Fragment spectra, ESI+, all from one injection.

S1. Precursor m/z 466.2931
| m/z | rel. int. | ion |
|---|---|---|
| 466.2907 | 6 | C22H45NO7P+ precursor |
| 376.8839 | 6 |  |
| 352.2256 | 6 | C16H35NO5P+ |
| 345.2102 | 6 |  |
| 329.2090 | 5 |  |
| 326.2760 | 21 |  |
| 325.3433 | 8 |  |
| 325.2723 | 100 | C20H37O3+ |
| 324.9562 | 6 |  |
| 294.3523 | 6 |  |
| 294.2773 | 16 | C19H36NO+ |
| 293.1735 | 6 |  |
| 292.2961 | 6 |  |
| 290.1624 | 6 |  |
| 254.0770 | 6 | C8H17NO6P+ |
| 248.0300 | 6 |  |
| 235.0896 | 6 |  |
| 223.0982 | 6 |  |
| 219.7971 | 6 |  |
| 216.0683 | 9 |  |
| 198.1889 | 5 |  |
| 188.0247 | 6 |  |
| 183.0967 | 5 |  |
| 182.0841 | 5 |  |
| 177.1663 | 5 |  |
| 172.0941 | 6 |  |
| 164.9314 | 7 |  |
| 155.0143 | 6 |  |
| 142.0257 | 7 | C2H9NO4P+ |
| 123.1148 | 5 |  |
| 119.0813 | 6 |  |
| 111.1149 | 6 |  |
| 98.9835 | 6 | H4O4P+ |
| 95.0860 | 9 | C7H11+ |
| 83.0829 | 6 |  |
| 77.0507 | 5 |  |
What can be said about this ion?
LPE 17:1, C22H44NO7P, [M+H]+; lysophosphatidylethanolamine by its class-specific fragments. Double-bond position and branching are not determined. It comes off at 6.6 min.

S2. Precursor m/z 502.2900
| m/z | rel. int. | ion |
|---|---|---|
| 502.2860 | 16 | C23H46NNaO7P+ precursor |
| 478.2176 | 7 |  |
| 475.2209 | 11 |  |
| 462.2609 | 8 |  |
| 461.3553 | 8 |  |
| 461.2467 | 13 |  |
| 460.2524 | 16 |  |
| 459.3203 | 9 |  |
| 459.2494 | 100 | C21H41NaO7P+ (loss of C2H5N) |
| 457.1934 | 10 |  |
| 441.2416 | 25 |  |
| 438.1841 | 8 |  |
| 427.3339 | 8 |  |
| 401.1734 | 8 |  |
| 381.0945 | 8 |  |
| 380.2915 | 8 | C19H43NO4P+ |
| 379.2831 | 13 | C21H40NaO4+ |
| 379.1877 | 7 |  |
| 361.2821 | 10 |  |
| 343.2989 | 8 |  |
| 340.2908 | 19 |  |
| 339.4073 | 7 |  |
| 339.2896 | 45 | C21H39O3+ |
| 298.6963 | 7 |  |
| 279.1630 | 8 |  |
| 233.1191 | 7 |  |
| 230.7639 | 7 |  |
| 195.0029 | 23 | C3H9NaO6P+ |
| 192.9519 | 7 |  |
| 176.9942 | 10 |  |
| 146.0044 | 7 |  |
| 121.1007 | 7 | C9H13+ |
| 120.9657 | 28 |  |
| 97.0631 | 9 | C4H10NaO+ |
| 95.0855 | 8 | C7H11+ |
| 77.9081 | 7 |  |
Annotation?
Composition C23H46NNaO7P+; not identified further. Class: Glycerophospholipids. It comes off at 6.9 min.

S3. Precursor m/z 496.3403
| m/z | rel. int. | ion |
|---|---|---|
| 494.5664 | 14 |  |
| 482.4520 | 6 |  |
| 479.3266 | 8 |  |
| 460.8174 | 7 |  |
| 459.2485 | 8 |  |
| 458.2352 | 8 |  |
| 455.2912 | 7 |  |
| 442.8040 | 7 |  |
| 377.2200 | 6 |  |
| 374.8148 | 7 |  |
| 341.1819 | 9 |  |
| 339.0118 | 7 |  |
| 333.7402 | 7 |  |
| 314.2745 | 7 |  |
| 313.2723 | 16 | C19H37O3+ |
| 295.2331 | 10 |  |
| 280.1925 | 7 |  |
| 279.1947 | 8 |  |
| 260.1586 | 7 |  |
| 251.1675 | 6 |  |
| 246.1087 | 7 | C7H21NO6P+ |
| 239.1393 | 6 | C10H24O4P+ |
| 225.0771 | 8 |  |
| 215.0957 | 7 |  |
| 185.0747 | 16 |  |
| 184.0739 | 100 |  |
| 184.0449 | 9 |  |
| 172.9140 | 8 |  |
| 166.0695 | 7 |  |
| 142.9489 | 7 |  |
| 139.8289 | 7 |  |
| 135.0057 | 7 |  |
| 125.0010 | 18 |  |
| 109.1004 | 7 | C8H13+ |
| 86.0939 | 13 |  |
| 61.9780 | 8 |  |
Best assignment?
Composition C24H51NO7P+; not identified further. Class: Glycerophospholipids. It comes off at 6.7 min.

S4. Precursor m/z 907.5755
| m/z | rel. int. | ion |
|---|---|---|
| 824.4598 | 4 |  |
| 536.1978 | 3 |  |
| 498.3056 | 3 |  |
| 476.2777 | 4 |  |
| 456.3040 | 8 |  |
| 455.2963 | 28 |  |
| 454.3804 | 4 |  |
| 454.2925 | 100 |  |
| 437.2834 | 8 |  |
| 436.2817 | 29 |  |
| 413.9822 | 4 |  |
| 409.8632 | 3 |  |
| 393.2365 | 6 |  |
| 334.8522 | 4 |  |
| 315.2804 | 3 |  |
| 314.2793 | 8 |  |
| 313.3142 | 3 |  |
| 313.2730 | 30 | C19H37O3+ |
| 282.2752 | 4 |  |
| 216.0601 | 3 |  |
| 182.0466 | 3 |  |
What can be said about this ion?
Composition C42H89N2O14P2+; not identified further. Class: Glycerophospholipids. It comes off at 6.8 min.

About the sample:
Organism or sample type: Pseudomonas aeruginosa
Mass spectrometer: maXis
Run details: treatment: no bicarbonate (control); strain: PACF08
Data set: Bicarbonate and Pseudomonas 3D
Keywords: 3D Microbial culture
